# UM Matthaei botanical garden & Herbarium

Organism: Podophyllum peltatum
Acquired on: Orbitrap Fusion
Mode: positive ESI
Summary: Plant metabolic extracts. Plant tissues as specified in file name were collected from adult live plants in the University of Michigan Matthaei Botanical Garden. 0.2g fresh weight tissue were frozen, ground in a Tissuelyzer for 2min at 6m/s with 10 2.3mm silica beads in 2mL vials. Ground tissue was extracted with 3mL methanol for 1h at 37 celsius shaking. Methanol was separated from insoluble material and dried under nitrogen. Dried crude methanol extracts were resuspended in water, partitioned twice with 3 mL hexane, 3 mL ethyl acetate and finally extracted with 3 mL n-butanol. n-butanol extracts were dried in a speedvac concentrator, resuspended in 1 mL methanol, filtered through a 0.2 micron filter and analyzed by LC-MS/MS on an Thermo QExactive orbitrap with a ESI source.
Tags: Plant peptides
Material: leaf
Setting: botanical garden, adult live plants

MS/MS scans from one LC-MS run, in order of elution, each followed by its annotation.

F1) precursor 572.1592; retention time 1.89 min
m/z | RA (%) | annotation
540.8840 | 3 | 
476.9673 | 3 | 
423.3363 | 3 | 
389.1022 | 70 | 
369.7653 | 3 | 
348.6801 | 3 | 
334.8824 | 11 | 
334.8477 | 4 | 
206.0458 | 100 | C10H8NO4+
102.9797 | 2 | 
The ion is C22H31NNaO15+. This ion alone may not settle the call. Estimated probability 0.91.

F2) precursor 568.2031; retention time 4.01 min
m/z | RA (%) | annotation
507.2671 | 4 | 
423.2592 | 6 | 
397.1129 | 5 | C18H21O10+
371.1585 | 4 | 
371.1122 | 73 | C20H19O7+
334.8055 | 12 | 
325.1054 | 7 | 
287.0907 | 20 | C16H15O5+
255.0644 | 4 | C15H11O4+
235.0601 | 36 | C12H11O5+
217.0497 | 100 | C12H9O4+
207.0659 | 7 | C11H11O4+
196.1353 | 3 | 
173.0593 | 9 | C11H9O2+
155.0702 | 6 | C8H11O3+
129.8941 | 3 | 
113.9809 | 3 | 
85.0290 | 4 | C4H5O2+
82.9181 | 4 | 
62.9217 | 2 | 
Ion C26H34NO13+, likely [M+NH4]+ of C26H30O13; structure open. Estimated probability 0.99.

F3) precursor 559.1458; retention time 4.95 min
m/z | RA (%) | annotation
511.9673 | 2 | 
423.3864 | 3 | 
423.3321 | 3 | 
397.0920 | 100 | C21H17O8+
379.0815 | 30 | C21H15O7+
365.0655 | 21 | C20H13O7+
347.0546 | 15 | C20H11O6+
344.7116 | 2 | 
337.0716 | 4 | 
336.0626 | 2 | 
334.9034 | 2 | 
334.8400 | 4 | 
333.0392 | 3 | 
321.0764 | 3 | 
319.0617 | 4 | C19H11O5+
127.0391 | 3 | 
103.0301 | 2 | 
97.0289 | 2 | 
87.0454 | 1 | 
85.0290 | 7 | C4H5O2+
69.0341 | 2 | 
Ion C27H27O13+, likely [M+H]+ of C27H26O13; structure open. Estimated probability 0.91.

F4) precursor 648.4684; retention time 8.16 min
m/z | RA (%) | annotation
648.4708 | 100 | C34H66NO10+ (precursor)
603.4070 | 23 | 
491.2820 | 11 | 
412.7253 | 6 | 
376.9657 | 5 | 
332.7796 | 5 | 
321.2427 | 10 | C20H33O3+
303.2319 | 5 | C20H31O2+
293.9643 | 5 | 
277.2163 | 45 | C18H29O2+
259.2054 | 9 | C18H27O+
244.8355 | 5 | 
233.1906 | 21 | C16H25O+
209.1172 | 13 | C12H17O3+
191.1066 | 6 | C12H15O2+
188.8727 | 5 | 
177.1120 | 34 | 
165.0910 | 15 | C10H13O2+
152.9583 | 5 | 
147.0796 | 8 | C10H11O+
133.0862 | 87 | 
131.0704 | 5 | C6H11O3+
124.8862 | 4 | 
121.0650 | 11 | C8H9O+
89.0602 | 85 | 
87.0446 | 15 | C4H7O2+
57.0707 | 22 | C4H9+
50.9259 | 4 | 
Ion C34H66NO10+, likely [M+NH4]+ of C34H62O10; structure open. Likely class: Benzene and substituted derivatives. Estimated probability 0.95.
Chance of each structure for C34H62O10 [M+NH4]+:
CCOCCOCCOCCOCCOCCOCCOCCOCCOCCOc1ccc(C(C)(C)CC(C)(C)C)cc1 (in silico), p=19%
not listed, p=81%

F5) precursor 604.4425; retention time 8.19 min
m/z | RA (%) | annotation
604.4415 | 100 | C32H62NO9+ (precursor)
559.3857 | 30 | C30H55O9+
511.1770 | 6 | 
447.2604 | 18 | C22H39O9+
321.2416 | 7 | C20H33O3+
277.2164 | 35 | C18H29O2+
250.1457 | 5 | 
234.2879 | 6 | 
233.1899 | 13 | C16H25O+
221.1360 | 5 | 
209.1173 | 12 | C12H17O3+
194.1216 | 7 | 
177.1126 | 25 | 
177.0880 | 9 | 
167.1066 | 6 | C10H15O2+
165.0910 | 16 | C10H13O2+
147.0804 | 6 | C10H11O+
133.0860 | 66 | 
131.0702 | 9 | C6H11O3+
121.0649 | 10 | C8H9O+
89.0603 | 48 | 
87.0446 | 8 | C4H7O2+
84.9356 | 5 | 
64.9787 | 5 | 
60.8856 | 4 | 
57.0708 | 18 | C4H9+
Ion C32H62NO9+, likely [M+NH4]+ of C32H58O9; structure open. Likely class: Benzene and substituted derivatives. Estimated probability 0.95.
Chance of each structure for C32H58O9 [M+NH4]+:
CCOCCOCCOCCOCCOCCOCCOCCOCCOc1ccc(C(C)(C)CC(C)(C)C)cc1 (in silico), p=18%
not listed, p=82%
